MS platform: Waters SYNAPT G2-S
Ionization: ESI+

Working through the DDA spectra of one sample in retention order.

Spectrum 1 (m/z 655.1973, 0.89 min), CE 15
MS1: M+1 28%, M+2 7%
328.1021 [57] [C14H18NO8+]  153.0746 [89]  152.0711 [1000] [C8H10NO2+]  110.0606 [182] [C6H8NO+]
-> Ion formula C28H35N2O16+; adduct and structure open. Likely class: Organooxygen compounds.
Ranked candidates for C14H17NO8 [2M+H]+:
- Acetaminophen glucuronide, CC(=O)Nc1ccc(OC2OC(C(=O)O)C(O)C(O)C2O)cc1 (0.30)
- something else (0.70)

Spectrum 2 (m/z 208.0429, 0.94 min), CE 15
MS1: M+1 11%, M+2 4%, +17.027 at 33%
208.0452 [63] [C10H10NO2S+ (precursor)]  167.0357 [159]  166.0324 [1000] [C8H8NOS+]  165.0271 [76]  150.0084 [106]  149.0289 [63]  149.0059 [823] [C8H5OS+]  148.0220 [128] [C8H6NS+]  138.0370 [75] [C7H8NS+]  133.0522 [230]  122.0604 [48] [C7H8NO+]  122.0134 [67]  121.0112 [712] [C7H5S+]  104.0498 [43] [C7H6N+]
-> Ion formula C10H10NO2S+; adduct and structure open.

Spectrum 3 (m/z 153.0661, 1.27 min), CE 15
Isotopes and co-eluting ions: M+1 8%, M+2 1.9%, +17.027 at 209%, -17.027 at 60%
153.0660 [513] [C7H9N2O2+ (precursor)]  138.0410 [59]  136.0800 [46]  136.0400 [1000] [C7H6NO2+]  126.0546 [102] [C6H8NO2+]  122.0238 [117] [C6H4NO2+]  114.0526 [59]  111.0918 [43]  110.0743 [98]  110.0612 [127] [C6H8NO+]  109.0405 [41] [C5H5N2O+]  108.0455 [46] [C6H6NO+]  100.0284 [97]
-> Likely formula C7H8N2O2 ([M+H]+, ion C7H9N2O2+).
Ranked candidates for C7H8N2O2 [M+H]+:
- N1-Methyl-4-pyridone-3-carboxamide, Cn1ccc(=O)c(C(N)=O)c1 (0.43)
- 4,5-dimethyl-2-oxopyrrole-3-carboxamide, CC1=NC(=O)C(C(N)=O)=C1C (0.05)
- something else (0.52)

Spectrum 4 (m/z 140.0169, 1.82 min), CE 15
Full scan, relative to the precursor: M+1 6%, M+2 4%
140.0176 [1000] [C6H6NOS+ (precursor)]  140.0129 [189]  125.0390 [33]  123.0430 [41]  114.0492 [70]  113.0246 [58]  112.0212 [504] [C5H6NS+]  111.0167 [50]
-> Ion formula C6H6NOS+; adduct and structure open. This ion alone may not settle the call.

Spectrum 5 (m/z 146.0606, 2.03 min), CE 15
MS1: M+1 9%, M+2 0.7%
146.0608 [53] [C9H8NO+ (precursor)]  144.0766 [44]  119.0687 [148]  118.0656 [1000] [C8H8N+]  117.0577 [681]  116.0592 [44]
-> Ion formula C9H8NO+; adduct and structure open.
